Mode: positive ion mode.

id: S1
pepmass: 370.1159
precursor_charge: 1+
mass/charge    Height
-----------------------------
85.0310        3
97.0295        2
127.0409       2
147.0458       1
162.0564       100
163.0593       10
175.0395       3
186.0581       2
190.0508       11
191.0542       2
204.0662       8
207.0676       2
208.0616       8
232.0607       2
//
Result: Ion C16H20NO9+, likely [M+H]+ of C16H19NO9; structure open. Estimated probability 0.98. RT = 88 s.
Annotated peaks: 162.0564: C9H8NO2+; 190.0508: C10H8NO3+ (C6H12O6 lost); 204.0662: C11H10NO3+ (C5H10O6 lost); 208.0616: C10H10NO4+ (C6H10O5 lost)
Possible structures for C16H19NO9 [M+H]+ (probability): 0.15 7-hydroxy-2-oxindole-3-acetic acid beta-glucoside, O=C(O)CC1C(=O)Nc2c(OC3OC(CO)C(O)C(O)C3O)cccc21; 0.85 none of these

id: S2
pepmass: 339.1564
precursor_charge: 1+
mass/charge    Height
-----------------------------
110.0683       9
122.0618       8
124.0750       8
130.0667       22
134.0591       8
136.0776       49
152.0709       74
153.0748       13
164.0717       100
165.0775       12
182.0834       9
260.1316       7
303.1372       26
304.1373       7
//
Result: The ion is C16H23N2O6+. Estimated probability 0.93. RT = 89 s.
Annotated peaks: 122.0618: C7H8NO+; 130.0667: C9H8N+; 136.0776: C8H10NO+; 152.0709: C8H10NO2+ (C8H13NO4 lost); 164.0717: C9H10NO2+ (C7H13NO4 lost); 182.0834: C9H12NO3+ (C7H11NO3 lost); 260.1316: C15H18NO3+ (CH5NO3 lost); 303.1372: C16H19N2O4+ (2 H2O lost)

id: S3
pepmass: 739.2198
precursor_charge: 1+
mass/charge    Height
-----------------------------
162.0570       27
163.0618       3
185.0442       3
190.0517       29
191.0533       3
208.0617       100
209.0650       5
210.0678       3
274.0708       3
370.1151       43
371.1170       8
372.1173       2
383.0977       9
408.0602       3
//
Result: The ion is C32H39N2O18+. Class: Indoles and derivatives. Estimated probability 0.99. RT = 91 s.
Annotated peaks: 162.0570: C9H8NO2+; 190.0517: C10H8NO3+; 208.0617: C10H10NO4+; 370.1151: C16H20NO9+

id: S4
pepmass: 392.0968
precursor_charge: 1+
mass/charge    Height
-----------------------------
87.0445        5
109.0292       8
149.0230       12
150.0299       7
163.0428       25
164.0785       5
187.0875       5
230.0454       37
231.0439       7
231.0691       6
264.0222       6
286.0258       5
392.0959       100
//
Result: Ion C16H19NNaO9+, likely [M+Na]+ of C16H19NO9; structure open. This ion alone may not settle the call. Estimated probability 0.93. RT = 92 s.
Annotated peaks: 87.0445: C4H7O2+; 109.0292: C6H5O2+; 149.0230: C6H6NaO3+; 230.0454: C10H9NNaO4+ (C6H10O5 lost); 231.0691: C13H11O4+ (C3H8NNaO5 lost); 392.0959: C16H19NNaO9+ (precursor)

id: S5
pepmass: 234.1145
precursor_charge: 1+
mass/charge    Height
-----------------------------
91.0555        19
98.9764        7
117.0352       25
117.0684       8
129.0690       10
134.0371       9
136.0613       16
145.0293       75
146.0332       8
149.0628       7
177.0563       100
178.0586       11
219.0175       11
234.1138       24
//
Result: The ion is C13H16NO3+. Estimated probability 0.99. RT = 133 s.
Annotated peaks: 91.0555: C7H7+ (C6H9NO3 lost); 117.0352: C8H5O+ (C5H11NO2 lost); 145.0293: C9H5O2+ (C4H11NO lost); 177.0563: C10H9O3+ (C3H7N lost); 234.1138: C13H16NO3+ (precursor)

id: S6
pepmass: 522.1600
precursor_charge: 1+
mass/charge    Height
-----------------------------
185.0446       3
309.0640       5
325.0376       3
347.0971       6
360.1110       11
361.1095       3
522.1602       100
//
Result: Ion C22H29NNaO12+, likely [M+Na]+ of C22H29NO12; structure open. Estimated probability 0.95. RT = 135 s.
Annotated peaks: 185.0446: C6H10NaO5+; 522.1602: C22H29NNaO12+ (precursor)
Possible structures for C22H29NO12 [M+Na]+ (probability): 0.19 O=C(Cc1c[nH]c2ccccc12)OC1C(O)C(O)C(O)C(OC2OC(CO)C(O)C(O)C2O)C1O; 0.81 none of these

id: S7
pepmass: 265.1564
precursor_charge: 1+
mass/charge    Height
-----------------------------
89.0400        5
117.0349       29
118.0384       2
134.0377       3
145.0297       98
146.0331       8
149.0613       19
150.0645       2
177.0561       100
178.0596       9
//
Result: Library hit: Feruloylputrescine; C14H20N2O3; [M+H]+; COc1cc(C=CC(=O)NCCCCN)ccc1O. (Cinnamic acids and derivatives). RT = 144 s.
Annotated peaks: 89.0400: C7H5+ (C7H16N2O3 lost); 117.0349: C8H5O+ (C6H16N2O2 lost); 145.0297: C9H5O2+ (C5H16N2O lost); 149.0613: C9H9O2+ (C5H12N2O lost); 177.0561: C10H9O3+ feruloyl acylium

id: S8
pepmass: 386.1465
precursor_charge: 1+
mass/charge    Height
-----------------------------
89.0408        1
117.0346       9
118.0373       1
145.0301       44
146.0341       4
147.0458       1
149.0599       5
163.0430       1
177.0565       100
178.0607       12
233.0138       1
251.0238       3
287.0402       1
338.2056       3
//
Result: [M+NH4]+ of C17H20O9. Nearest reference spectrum 3-O-Feruloylquinic acid, COc1cc(C=CC(=O)OC2CC(O)(C(=O)O)CC(O)C2O)ccc1O; the fit is partial, so an isomer is as likely. (Organooxygen compounds). RT = 148 s.
Annotated peaks: 117.0346: C8H5O+; 145.0301: C9H5O2+; 149.0599: C9H9O2+; 177.0565: C10H9O3+

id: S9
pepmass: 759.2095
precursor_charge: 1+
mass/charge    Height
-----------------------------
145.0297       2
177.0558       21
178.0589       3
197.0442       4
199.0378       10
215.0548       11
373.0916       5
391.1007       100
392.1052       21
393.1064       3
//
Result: The ion is C34H40NaO18+. Estimated probability 0.97. RT = 156 s.
Annotated peaks: 177.0558: C10H9O3+; 197.0442: C7H10NaO5+; 199.0378: C10H8NaO3+; 215.0548: C7H12NaO6+

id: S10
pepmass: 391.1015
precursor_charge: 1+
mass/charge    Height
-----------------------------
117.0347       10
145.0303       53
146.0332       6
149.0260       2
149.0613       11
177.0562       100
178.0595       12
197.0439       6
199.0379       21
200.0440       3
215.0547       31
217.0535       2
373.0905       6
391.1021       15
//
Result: C17H20O9, [M+Na]+: 3-O-Feruloylquinic acid or an isomer (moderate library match). COc1cc(C=CC(=O)OC2CC(O)(C(=O)O)CC(O)C2O)ccc1O Alternative with the same formula: 4-Feruloylquinic acid (COc1cc(C=CC(=O)OC2C(O)CC(O)(C(=O)O)CC2O)ccc1O). (Organooxygen compounds) Possibly an in-source product of S9. RT = 157 s.
Annotated peaks: 117.0347: C8H5O+; 145.0303: C9H5O2+; 149.0613: C9H9O2+; 177.0562: C10H9O3+; 197.0439: C7H10NaO5+ (C10H10O4 lost); 199.0379: C10H8NaO3+ (C7H12O6 lost); 215.0547: C7H12NaO6+ (C10H8O3 lost); 373.0905: C17H18NaO8+ (H2O lost); 391.1021: C17H20NaO9+ (precursor)

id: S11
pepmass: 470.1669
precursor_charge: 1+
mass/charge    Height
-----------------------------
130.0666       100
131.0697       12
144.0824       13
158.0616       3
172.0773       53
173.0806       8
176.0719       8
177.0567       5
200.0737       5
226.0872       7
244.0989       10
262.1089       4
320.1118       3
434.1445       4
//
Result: Ion C21H28NO11+, likely [M+H]+ of C21H27NO11; structure open. Estimated probability 0.99. RT = 164 s.
Annotated peaks: 130.0666: C9H8N+; 144.0824: C10H10N+; 172.0773: C11H10NO+; 176.0719: C10H10NO2+; 177.0567: C10H9O3+; 200.0737: C12H10NO2+; 226.0872: C14H12NO2+; 244.0989: C14H14NO3+; 262.1089: C14H16NO4+
Possible structures for C21H27NO11 [M+H]+ (probability): 0.09 O=C(Cc1cn(C2OC(CO)C(O)C2O)c2ccccc12)OCC1OC(O)C(O)C(O)C1O (in silico); 0.04 O=C(O)Cc1cn(C2OCC(O)C(O)C2OC2OC(CO)C(O)C(O)C2O)c2ccccc12; 0.03 O=C(Cc1cn(C2OC(CO)C(O)C2O)c2ccccc12)OC1OC(CO)C(O)C(O)C1O (in silico); 0.84 none of these

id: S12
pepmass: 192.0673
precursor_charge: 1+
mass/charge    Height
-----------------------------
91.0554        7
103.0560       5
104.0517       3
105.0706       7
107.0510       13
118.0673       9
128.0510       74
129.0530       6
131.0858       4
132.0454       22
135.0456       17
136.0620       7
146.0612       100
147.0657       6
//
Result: Tentative: (2-oxo-2,3-dihydro-1H-indol-3-yl)acetic acid (C10H9NO3, [M+H]+), O=C(O)CC1C(=O)Nc2ccccc21, or a close isomer. Could also be 2-oxo-1,2,3,4-tetrahydroquinoline-4-carboxylic acid (O=C1CC(C(=O)O)c2ccccc2N1). (Organoheterocyclic compounds / Indoles and derivatives). RT = 179 s.
Annotated peaks: 91.0554: C7H7+ (C3H3NO3 lost); 104.0517: C7H6N+ (C3H4O3 lost); 118.0673: C8H8N+ (C2H2O3 lost); 128.0510: C9H6N+ (CH2O2 + H2O lost); 132.0454: C8H6NO+ (C2H4O2 lost); 146.0612: C9H8NO+ (CH2O2 lost)

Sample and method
Organism: Zea mays
Instrument: maXis
Study design: Corn silage samples were collected before and after ensiling (fermentation) for a foodomics metabolomics profile. The design supports comparing pre-fermentation and post-fermentation silage.
Preparation in this study: Foodomics extraction protocol for silage samples; LC-MS on a maXis QTOF instrument.
Material: corn silage
Treatment: before ensiling
Study: Corn silage samples 2017-2018
